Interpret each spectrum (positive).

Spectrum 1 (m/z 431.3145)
picco 133.0882 int. 6, picco 143.0851 int. 9 C11H11+, picco 145.1002 int. 11 C11H13+, picco 157.0992 int. 12, picco 161.1294 int. 6, picco 175.1074 int. 15, picco 224.1585 int. 6, picco 251.1766 int. 8, picco 253.1975 int. 26, picco 271.2046 int. 62 C19H27O+, picco 272.2089 int. 20, picco 279.1212 int. 7, picco 310.2452 int. 5, picco 395.2935 int. 6 C27H39O2+ loss of 2 H2O, picco 413.3040 int. 56 C27H41O3+ loss of H2O, picco 414.3175 int. 6, picco 429.2890 int. 8, picco 431.3162 int. 100 C27H43O4+ (precursor)
Call: The ion is C27H43O4+. Retention time: 356 s.

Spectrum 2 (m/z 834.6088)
picco 313.2123 int. 4, picco 337.2539 int. 5 C24H33O+, picco 355.2620 int. 100 C24H35O2+, picco 356.2671 int. 21, picco 357.2682 int. 5, picco 373.2723 int. 65 C24H37O3+, picco 374.2759 int. 13, picco 391.2837 int. 4 C24H39O4+, picco 426.3206 int. 62 C24H44NO5+, picco 427.3261 int. 18, picco 431.2764 int. 84 C26H39O5+, picco 432.2826 int. 9, picco 465.2559 int. 6, picco 632.4197 int. 6, picco 632.9162 int. 6, picco 817.5826 int. 33 C48H81O10+ loss of NH3, picco 818.5906 int. 18 C48H82O10+•, picco 819.5950 int. 6
Call: The ion is C48H84NO10+. Retention time: 272 s.

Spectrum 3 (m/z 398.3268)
picco 98.0578 int. 6, picco 137.0591 int. 15 C8H9O2+, picco 138.1368 int. 6, picco 141.0669 int. 4, picco 177.0882 int. 4, picco 238.2567 int. 5, picco 264.2670 int. 7 C18H34N+, picco 275.2010 int. 8, picco 283.2869 int. 5, picco 288.2783 int. 5, picco 299.1136 int. 4, picco 350.3141 int. 9, picco 378.3390 int. 5, picco 380.3156 int. 100 C23H42NO3+ loss of H2O, picco 381.3180 int. 11, picco 391.9958 int. 6, picco 396.3603 int. 5, picco 398.3261 int. 50 C23H44NO4+ (precursor)
Call: The ion is C23H44NO4+. Retention time: 451 s.

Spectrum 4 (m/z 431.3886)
picco 79.0550 int. 6 C6H7+, picco 83.0925 int. 8, picco 95.0856 int. 11 C7H11+, picco 145.1025 int. 7, picco 179.0024 int. 7, picco 189.1242 int. 10, picco 231.1706 int. 15, picco 243.2124 int. 8, picco 273.1787 int. 14, picco 309.9938 int. 8, picco 395.3292 int. 11, picco 395.3713 int. 17, picco 396.3650 int. 20, picco 410.3949 int. 7, picco 413.3766 int. 100 C29H49O+ loss of H2O, picco 414.3828 int. 44, picco 415.3803 int. 11, picco 431.3910 int. 31 C29H51O2+ (precursor)
Call: The ion is C29H51O2+. Retention time: 470 s.

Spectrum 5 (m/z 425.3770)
picco 107.0821 int. 11, picco 109.0993 int. 13, picco 121.0989 int. 17, picco 123.1168 int. 22 C9H15+, picco 135.1173 int. 23 C10H15+, picco 149.1289 int. 21, picco 161.1324 int. 11 C12H17+, picco 189.1627 int. 13 C14H21+, picco 191.1801 int. 15 C14H23+, picco 205.1949 int. 34 C15H25+, picco 207.1784 int. 16, picco 217.1930 int. 16, picco 231.2116 int. 22 C17H27+, picco 245.2268 int. 30 C18H29+, picco 271.2406 int. 27 C20H31+, picco 359.2019 int. 11, picco 407.3672 int. 42 C30H47+ loss of H2O, picco 425.3795 int. 100 C30H49O+ (precursor)
Call: The ion is C30H49O+. Retention time: 487 s.

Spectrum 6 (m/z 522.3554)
picco 103.0691 int. 3, picco 104.1051 int. 20, picco 124.9996 int. 9 C2H6O4P+, picco 143.1085 int. 3, picco 166.0607 int. 8, picco 167.8378 int. 3, picco 184.0734 int. 84 C5H15NO4P+, picco 184.2346 int. 3, picco 211.1264 int. 3, picco 242.2820 int. 5, picco 301.1724 int. 3, picco 339.2856 int. 3, picco 367.1765 int. 4, picco 435.3219 int. 4 C23H48O5P+ loss of C3H5NO2, picco 505.3413 int. 4, picco 512.0085 int. 3, picco 519.3018 int. 5, picco 522.3541 int. 100 C26H53NO7P+ (precursor)
Call: The ion is C26H53NO7P+. Retention time: 355 s.

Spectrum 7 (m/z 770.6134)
picco 117.0909 int. 7 C6H13O2+, picco 245.2261 int. 7 C18H29+, picco 250.2537 int. 12 C17H32N+, picco 262.2532 int. 91 C18H32N+, picco 263.2544 int. 14, picco 280.2637 int. 17 C18H34NO+, picco 328.3207 int. 6 C20H42NO2+, picco 572.5395 int. 22 C38H70NO2+, picco 573.5441 int. 13 C35H73O5+, picco 574.5568 int. 5 C38H72NO2+, picco 590.5507 int. 75 C38H72NO3+, picco 591.5548 int. 21, picco 592.5574 int. 5, picco 752.6053 int. 100 C44H82NO8+ loss of H2O, picco 753.6086 int. 54 C44H83NO8+•, picco 754.6039 int. 8, picco 767.5430 int. 6, picco 767.5950 int. 5
Call: [M+H]+ of HexCer 38:2;O3, C44H83NO9. Retention time: 580 s.

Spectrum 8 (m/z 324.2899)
picco 81.0679 int. 4, picco 97.1017 int. 2, picco 106.0778 int. 2, picco 110.0602 int. 4, picco 137.1316 int. 2, picco 159.1061 int. 2, picco 165.1657 int. 3, picco 211.2039 int. 2, picco 278.2809 int. 7, picco 302.3341 int. 2, picco 306.1261 int. 2, picco 306.2403 int. 5, picco 306.2782 int. 100 C20H36NO+ loss of H2O, picco 307.2823 int. 14, picco 310.1974 int. 3, picco 324.2917 int. 29 C20H38NO2+ (precursor)
Call: The ion is C20H38NO2+. Retention time: 412 s.

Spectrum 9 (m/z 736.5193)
picco 154.0886 int. 12, picco 155.0687 int. 9, picco 172.0944 int. 9 C6H15NNaO3+, picco 190.1092 int. 9, picco 337.1079 int. 6, picco 365.1343 int. 21, picco 395.2442 int. 8, picco 538.4380 int. 6, picco 538.4753 int. 7, picco 556.4570 int. 62 C30H63NNaO6+, picco 557.4639 int. 13, picco 558.4551 int. 7, picco 574.4678 int. 100 C32H64NO7+, picco 575.4656 int. 37, picco 576.4775 int. 10, picco 733.4576 int. 9, picco 733.5005 int. 7, picco 734.4607 int. 7
Call: The ion is C36H75NNaO12+. Another ion of the same compound would help confirm this. Retention time: 446 s.

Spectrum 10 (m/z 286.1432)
picco 105.0333 int. 3, picco 108.0870 int. 3, picco 115.0534 int. 17 C9H7+, picco 122.1054 int. 3, picco 135.0435 int. 15 C8H7O2+, picco 143.0484 int. 13 C10H7O+, picco 151.0986 int. 4, picco 159.0425 int. 6, picco 170.0801 int. 3, picco 171.0422 int. 12, picco 173.0615 int. 5, picco 200.9269 int. 3, picco 201.0543 int. 86 C12H9O3+ loss of C5H11N, picco 202.0582 int. 12, picco 203.0650 int. 4, picco 209.1260 int. 3, picco 227.0906 int. 3, picco 286.1429 int. 100 C17H20NO3+ (precursor)
Call: The ion is C17H20NO3+. Retention time: 289 s.

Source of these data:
Source: Homo sapiens
Mass spectrometer: maXis
This injection: material: feces
Data set: Danone fermentation study
MassIVE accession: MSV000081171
